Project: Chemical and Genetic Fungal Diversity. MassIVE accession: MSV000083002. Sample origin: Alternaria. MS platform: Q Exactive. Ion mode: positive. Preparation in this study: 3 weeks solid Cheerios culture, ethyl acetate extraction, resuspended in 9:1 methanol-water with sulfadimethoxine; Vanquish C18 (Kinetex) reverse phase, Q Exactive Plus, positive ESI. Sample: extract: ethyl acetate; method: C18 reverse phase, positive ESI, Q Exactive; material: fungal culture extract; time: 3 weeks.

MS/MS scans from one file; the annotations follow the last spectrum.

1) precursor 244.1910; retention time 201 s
strong (>30%): 244.1910 [C13H26NO3+ (precursor)] 189.1124 149.1326 [C11H17+] 140.1071 [C8H14NO+] 137.1326 [C10H17+] 125.0962 [C8H13O+] 118.0863 [C5H12NO2+] 107.0856 [C8H11+]
medium (5-30%): 227.1279 226.1803 [C13H24NO2+] 208.1698 [C13H22NO+] 196.1698 [C12H22NO+] 166.1591 [C11H20N+] 151.0731 130.0864 [C6H12NO2+] 123.1169 121.1013 109.1013 [C8H13+] 98.0965 [C6H12N+] 97.1013 [C7H13+] 95.0856 [C7H11+] 93.0700 [C7H9+] 85.0649 [C5H9O+] 83.0856 [C6H11+] 81.0700 [C6H9+] 72.0809 [C4H10N+] 69.0700 [C5H9+] 60.0447 [C2H6NO+]
2) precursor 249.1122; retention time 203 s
strong (>30%): 249.1119 [C14H17O4+ (precursor)] 95.0492 [C6H7O+]
medium (5-30%): 232.1325 232.0972 231.1003 230.0805 208.0938 207.0997 203.1065 [C13H15O2+] 202.1072 189.0898 175.1119 [C12H15O+] 175.0753 [C11H11O2+] 161.0960 [C11H13O+] 153.0547 [C8H9O3+] 147.0804 [C10H11O+] 137.0597 [C8H9O2+] 121.0649 [C8H9O+] 119.0855 [C9H11+] 107.0856 [C8H11+] 105.0700 [C8H9+] 100.0758 97.0649 [C6H9O+] 95.0855 [C7H11+] 93.0699 [C7H9+] 81.0700 [C6H9+] 79.0543 [C6H7+] 67.0544 [C5H7+]
3) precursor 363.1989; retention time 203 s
strong (>30%): 269.1358 [C10H17N6O3+] 207.0990 177.0884 [C7H9N6+] 163.0727 [C6H7N6+]
medium (5-30%): 283.1516 [C11H19N6O3+] 255.1202 239.1252 225.1095
weak (<5%): 301.1624 287.1462 208.1023 164.0772
4) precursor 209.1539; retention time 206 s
strong (>30%): 209.1536 [C13H21O2+ (precursor)] 191.1431 [C13H19O+] 107.0856 [C8H11+] 97.0649 [C6H9O+] 81.0700 [C6H9+] 71.0493 [C4H7O+]
medium (5-30%): 173.1326 [C13H17+] 163.1482 [C12H19+] 163.1117 [C11H15O+] 149.0962 [C10H13O+] 147.1170 145.1013 [C11H13+] 135.0805 [C9H11O+] 131.0856 [C10H11+] 127.0754 [C7H11O2+] 125.0962 [C8H13O+] 123.0805 [C8H11O+] 121.1012 111.0805 [C7H11O+] 109.1012 [C8H13+] 109.0649 [C7H9O+] 105.0700 [C8H9+] 95.0856 [C7H11+] 93.0699 [C7H9+] 85.0648 [C5H9O+] 79.0543 [C6H7+] 69.0700 [C5H9+] 67.0544 [C5H7+]
5) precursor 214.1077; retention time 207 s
strong (>30%): 172.0970 [C8H14NO3+]
medium (5-30%): 214.1072 [C10H16NO4+ (precursor)] 195.1385 173.1006 154.0626 [C8H10O3+•] 137.0962 [C9H13O+] 95.0856 [C7H11+] 95.0492 [C6H7O+] 86.0965 [C5H12N+] 85.0649 [C5H9O+] 71.0493 [C4H7O+] 57.0702 [C4H9+]
weak (<5%): 180.0544 171.0492 169.0863 [C9H13O3+] 167.1433 165.0911 155.0660 151.1119 129.0911 [C7H13O2+] 121.1013 111.0806 [C7H11O+] 109.1013 107.0857 [C8H11+] 93.0700 83.0856 81.0700 [C6H9+] 69.0700 [C5H9+]
6) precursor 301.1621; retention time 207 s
strong (>30%): 163.0727 [C6H7N6+]
medium (5-30%): 301.1623 [C11H21N6O4+ (precursor)] 239.1252 [C9H15N6O2+] 225.1096 [C8H13N6O2+] 207.0990 [C8H11N6O+] 195.0991 [C7H11N6O+] 177.0885 165.0884 [C6H9N6+] 151.0728
weak (<5%): 153.1276 139.0728
7) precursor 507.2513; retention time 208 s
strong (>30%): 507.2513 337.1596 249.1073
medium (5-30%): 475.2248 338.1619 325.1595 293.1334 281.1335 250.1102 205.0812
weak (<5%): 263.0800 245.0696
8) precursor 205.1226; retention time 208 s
strong (>30%): 205.1223 [C13H17O2+ (precursor)] 145.1012 [C11H13+]
medium (5-30%): 187.1118 [C13H15O+] 159.1169 [C12H15+] 131.0857 [C10H11+] 117.0699 [C9H9+] 105.0699 [C8H9+]
weak (<5%): 177.1273 149.0961 [C10H13O+] 146.1045 143.0857 [C11H11+] 133.1013 119.0855 [C9H11+] 119.0492 93.0699 [C7H9+] 91.0542 [C7H7+]
9) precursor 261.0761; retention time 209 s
strong (>30%): 261.0761 [C14H13O5+ (precursor)] 233.0809 [C13H13O4+] 217.0860 [C13H13O3+]
medium (5-30%): 243.0651 [C14H11O4+] 218.0896 215.0703 [C13H11O3+] 205.0860 [C12H13O3+] 199.0755 [C13H11O2+] 189.0909 [C12H13O2+] 187.0755 [C12H11O2+] 167.1431 144.0445 95.0856 83.0855 76.0394
weak (<5%): 179.1062 177.0910 [C11H13O2+] 149.1326 144.0808 123.1169 120.0809 111.0805 109.1013 107.0856 105.0700 [C8H9+] 81.0699 69.0700
10) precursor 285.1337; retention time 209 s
strong (>30%): 157.0861 [C8H13O3+] 69.0700 [C5H9+]
medium (5-30%): 249.1489 249.1124 [C14H17O4+] 221.1174 [C13H17O3+] 205.1225 [C13H17O2+] 204.1013 203.1069 [C13H15O2+] 181.0860 [C10H13O3+] 165.0911 [C10H13O2+] 155.1068 [C9H15O2+] 151.0391 [C8H7O3+] 141.0910 [C8H13O2+] 141.0547 [C7H9O3+] 139.0755 [C8H11O2+] 137.0963 [C9H13O+] 129.0547 [C6H9O3+] 127.0391 [C6H7O3+] 125.0599 [C7H9O2+] 111.0806 [C7H11O+] 111.0442 [C6H7O2+] 109.1013 [C8H13+] 97.0649 [C6H9O+] 95.0856 [C7H11+] 95.0492 [C6H7O+] 87.0077 [C3H3O3+] 86.0601 81.0699 [C6H9+]
11) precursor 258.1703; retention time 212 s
strong (>30%): 170.1177 [C9H16NO2+] 153.0911 [C9H13O2+] 142.1228 [C8H16NO+] 137.1326 [C10H17+] 124.1122 [C8H14N+] 107.0856 [C8H11+]
medium (5-30%): 258.1705 [C13H24NO4+ (precursor)] 240.1594 [C13H22NO3+] 231.0656 201.1488 [C11H21O3+] 183.1381 [C11H19O2+] 181.0860 [C10H13O3+] 165.1276 [C11H17O+] 163.0729 155.1431 [C10H19O+] 151.0749 138.1361 135.0806 [C9H11O+] 125.0962 [C8H13O+] 113.0598 [C6H9O2+] 109.1013 [C8H13+] 97.1013 [C7H13+] 95.0856 [C7H11+] 93.0700 [C7H9+] 83.0856 [C6H11+] 81.0700 [C6H9+]
weak (<5%): 171.1212 165.0890
12) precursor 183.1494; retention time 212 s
strong (>30%): 100.0757 [C5H10NO+] 72.0808 [C4H10N+]
medium (5-30%): 156.1384 [C9H18NO+] 83.0492 [C5H7O+] 57.0702 [C4H9+]
13) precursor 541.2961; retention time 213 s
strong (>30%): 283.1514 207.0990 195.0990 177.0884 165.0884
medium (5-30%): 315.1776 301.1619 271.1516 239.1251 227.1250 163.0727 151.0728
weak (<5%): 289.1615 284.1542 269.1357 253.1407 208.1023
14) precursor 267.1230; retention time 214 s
strong (>30%): 186.1126 164.1071 153.0547 [C8H9O3+] 139.0754 [C8H11O2+] 95.0492 [C6H7O+] 83.0128 [C4H3O2+]
medium (5-30%): 267.1210 [C14H19O5+ (precursor)] 249.1488 249.1122 [C14H17O4+] 240.1132 231.1017 [C14H15O3+] 203.1066 [C13H15O2+] 187.1329 185.0712 181.0496 [C9H9O4+] 175.0754 [C11H11O2+] 155.0603 149.0962 [C10H13O+] 137.0598 [C8H9O2+] 131.0856 [C10H11+] 123.1169 109.1012 [C8H13+] 109.0649 [C7H9O+] 93.0700 [C7H9+] 86.0601 81.0700 [C6H9+] 69.0700 [C5H9+] 67.0544 [C5H7+]
15) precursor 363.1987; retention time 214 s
strong (>30%): 225.1095 207.0990 177.0884 [C7H9N6+] 163.0728 [C6H7N6+]
medium (5-30%): 301.1619 [C11H21N6O4+] 269.1359 [C10H17N6O3+] 255.1201 239.1251 195.0990 [C7H11N6O+] 193.0860 165.0887 [C6H9N6+] 95.0492 [C6H7O+]
weak (<5%): 283.1518 271.1519 209.1151 175.0753 164.0771 151.0742
16) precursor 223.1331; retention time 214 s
strong (>30%): 223.1319 [C13H19O3+ (precursor)] 163.1117 [C11H15O+] 69.0700 [C5H9+]
medium (5-30%): 205.1216 [C13H17O2+] 187.1117 [C13H15O+] 181.0860 [C10H13O3+] 177.1271 [C12H17O+] 167.1067 [C10H15O2+] 159.1170 155.0704 153.0547 [C8H9O3+] 151.0754 145.1012 [C11H13+] 135.0441 [C8H7O2+] 125.0598 [C7H9O2+] 121.1012 121.0648 [C8H9O+] 119.0856 [C9H11+] 109.0649 [C7H9O+] 107.0856 [C8H11+] 107.0492 [C7H7O+] 97.0648 [C6H9O+] 95.0856 [C7H11+] 95.0492 [C6H7O+] 93.0699 [C7H9+] 81.0699 [C6H9+] 79.0543 [C6H7+] 55.0546 [C4H7+]
17) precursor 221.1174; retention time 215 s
strong (>30%): 221.1167 [C13H17O3+ (precursor)] 203.1066 [C13H15O2+] 185.0963 [C13H13O+] 175.1118 [C12H15O+] 157.1013 [C12H13+] 147.1169 145.1013 [C11H13+] 142.0778 131.0856 [C10H11+] 129.0700 [C10H9+] 119.0856 [C9H11+] 117.0700 [C9H9+] 105.0700 [C8H9+] 91.0543 [C7H7+]
medium (5-30%): 191.1069 162.0913 161.0963 147.0805 [C10H11O+] 143.0858 [C11H11+] 135.0805 [C9H11O+] 133.1012 133.0650 [C9H9O+] 107.0856 [C8H11+] 95.0856 [C7H11+] 93.0699 [C7H9+] 81.0700 [C6H9+] 79.0543 [C6H7+] 67.0544 [C5H7+]
18) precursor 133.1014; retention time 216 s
strong (>30%): 133.1013 105.0700 [C8H9+]
medium (5-30%): 106.0733 91.0543 [C7H7+]
weak (<5%): 131.0857 79.0543 [C6H7+] 55.0546
19) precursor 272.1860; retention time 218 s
strong (>30%): 165.1274 [C11H17O+] 137.1325 [C10H17+] 113.0597 [C6H9O2+] 95.0855 [C7H11+] 90.0550 [C3H8NO2+]
medium (5-30%): 272.1858 [C14H26NO4+ (precursor)] 254.1751 [C14H24NO3+] 184.0969 [C9H14NO3+] 183.1380 [C11H19O2+] 155.1430 [C10H19O+] 147.1168 138.1358 123.1168 123.0804 [C8H11O+] 113.0960 [C7H13O+] 109.1012 [C8H13+] 109.0649 [C7H9O+] 107.0855 [C8H11+] 97.1012 [C7H13+] 81.0699 [C6H9+] 69.0700 [C5H9+]
weak (<5%): 193.1013 166.1307 124.0758 [C7H10NO+] 121.1012 95.0492 57.0702 [C4H9+] 57.0338
20) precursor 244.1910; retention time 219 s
strong (>30%): 209.1537 [C13H21O2+] 81.0700 [C6H9+] 71.0493 [C4H7O+]
medium (5-30%): 207.1381 191.1432 [C13H19O+] 179.1432 [C12H19O+] 161.1326 [C12H17+] 149.1326 [C11H17+] 147.1170 135.0806 133.1013 131.0857 [C10H11+] 127.0754 [C7H11O2+] 123.0805 [C8H11O+] 121.1012 119.0856 [C9H11+] 111.0805 [C7H11O+] 107.0856 [C8H11+] 105.0700 [C8H9+] 99.0805 [C6H11O+] 97.0649 [C6H9O+] 95.0856 [C7H11+] 93.0700 [C7H9+] 91.0542 [C7H7+] 85.0648 [C5H9O+] 79.0543 [C6H7+] 69.0700 [C5H9+] 67.0544 [C5H7+]
21) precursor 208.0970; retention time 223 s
strong (>30%): 208.0969 [C11H14NO3+ (precursor)] 180.1020 [C10H14NO2+] 122.0601 [C7H8NO+] 120.0809 [C8H10N+] 108.0444 [C6H6NO+] 101.0598 [C5H9O2+] 81.0700 [C6H9+] 55.0546 [C4H7+]
medium (5-30%): 162.0914 [C10H12NO+] 150.0914 [C9H12NO+] 148.0757 [C9H10NO+] 134.0964 [C9H12N+] 107.0856 [C8H11+] 97.0649 [C6H9O+] 93.0700 [C7H9+] 83.0492 [C5H7O+] 80.0495 [C5H6N+] 79.0543 [C6H7+] 71.0493 [C4H7O+] 59.0495 [C3H7O+]
weak (<5%): 190.0863 [C11H12NO2+] 181.1052 119.0856 [C9H11+] 105.0700 [C8H9+] 99.0806 [C6H11O+] 95.0856 [C7H11+] 94.0652 [C6H8N+] 84.9597
22) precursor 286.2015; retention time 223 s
strong (>30%): 137.1325 [C10H17+]
medium (5-30%): 286.2013 [C15H28NO4+ (precursor)] 201.1486 [C11H21O3+] 183.1381 [C11H19O2+] 155.1430 [C10H19O+] 138.1359 104.0706 [C4H10NO2+] 97.1012 [C7H13+] 95.0855 [C7H11+] 86.0601 [C4H8NO+] 81.0699 [C6H9+]

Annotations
1 (244.1910): The ion is C13H26NO3+.
2 (249.1122): The ion is C14H17O4+.
Ranked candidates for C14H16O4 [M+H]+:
  Sorbicillinol, CC=CC=CC(=O)C1=CC(C)(O)C(=O)C(C)=C1O, p=0.13
  CC=CC=CC(=O)C=CC1(C)OC(=O)C(C)=C1O (in silico), p=0.05
  something else, p=0.82
3 (363.1989): C13H27N6O6+; most likely C13H26N6O6 as [M+H]+. No structure assigned. Likely class: Organonitrogen compounds.
Ranked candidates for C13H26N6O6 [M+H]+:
  COCN(CO)c1nc(N(CO)COC)nc(N(COC)COC)n1, p=0.46
  COCN(COC)c1nc(N(CO)CO)nc(N(COC)COC)n1, p=0.23
  something else, p=0.31
4 (209.1539): The ion is C13H21O2+.
5 (214.1077): The ion is C10H16NO4+.
6 (301.1621): C11H21N6O4+; most likely C11H20N6O4 as [M+H]+. No structure assigned.
Ranked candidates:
  COCNc1nc(N(CO)COC)nc(N(CO)COC)n1 as [M+H-H2O]+, p=0.18
  COCNc1nc(NC(C)=O)nc(N(COC)COC)n1 as [M+H]+, p=0.07
  COCN(CO)c1nc(NCO)nc(N(COC)COC)n1 as [M+H-H2O]+, p=0.06
  COCNc1nc(N(C)COC)nc(N(C=O)COC)n1 as [M+H]+, p=0.04
  something else, p=0.65
7 (507.2513): Not annotated.
8 (205.1226): The ion is C13H17O2+.
9 (261.0761): C14H13O5+; most likely C14H12O5 as [M+H]+. No structure assigned.
Ranked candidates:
  1-deoxyrubralactone, COc1cc(O)c2c(=O)oc3c(c2c1)C(C)CC3=O as [M+H]+, p=0.18
  Alternarienonic acid, COc1cc(O)c(C(=O)O)c(C2=C(C)CC(O)C2=O)c1 as [M+H-H2O]+, p=0.07
  something else, p=0.75
10 (285.1337): C14H21O6+; most likely C14H20O6 as [M+H]+. No structure assigned.
11 (258.1703): The ion is C13H24NO4+.
12 (183.1494): The ion is C10H19N2O+.
13 (541.2961): Unassigned.
14 (267.1230): C14H19O5+; most likely C14H18O5 as [M+H]+. No structure assigned.
Ranked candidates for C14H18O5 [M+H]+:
  5-hydroxyvertinolide, CC=CC=CC(=O)CC(O)C1(C)OC(=O)C(C)=C1O, p=0.18
  something else, p=0.82
15 (363.1987): C13H27N6O6+; most likely C13H26N6O6 as [M+H]+. No structure assigned.
Ranked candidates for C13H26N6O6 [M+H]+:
  COCN(CO)c1nc(N(CO)COC)nc(N(COC)COC)n1, p=0.46
  COCN(COC)c1nc(N(CO)CO)nc(N(COC)COC)n1, p=0.23
  something else, p=0.31
16 (223.1331): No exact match. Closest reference: 2-(6-hydroxy-6-methyloctyl)-2H-furan-5-one, CCC(C)(O)CCCCCC1C=CC(=O)O1 ([M+H-H2O]+ 209.1536), shifted by +13.9793 (+O -H2). Ion formula C13H19O3+. The scaffold is a hypothesis.
17 (221.1174): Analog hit: 12,15-dihydroxy-7-methyl-8-oxabicyclo[11.3.0]hexadeca-2,10-dien-9-one | CC1CCCC=CC2CC(O)CC2C(O)C=CC(=O)O1 | [M+H-H2O]+ | delta -42.0470 | -C3H6. Ion formula C13H17O3+. The formula is firmer than the structure.
18 (133.1014): The ion is C10H13+.
19 (272.1860): The ion is C14H26NO4+.
20 (244.1910): C13H26NO3+; most likely C13H22O3 as [M+NH4]+. No structure assigned.
21 (208.0970): The ion is C11H14NO3+.
22 (286.2015): The ion is C15H28NO4+.
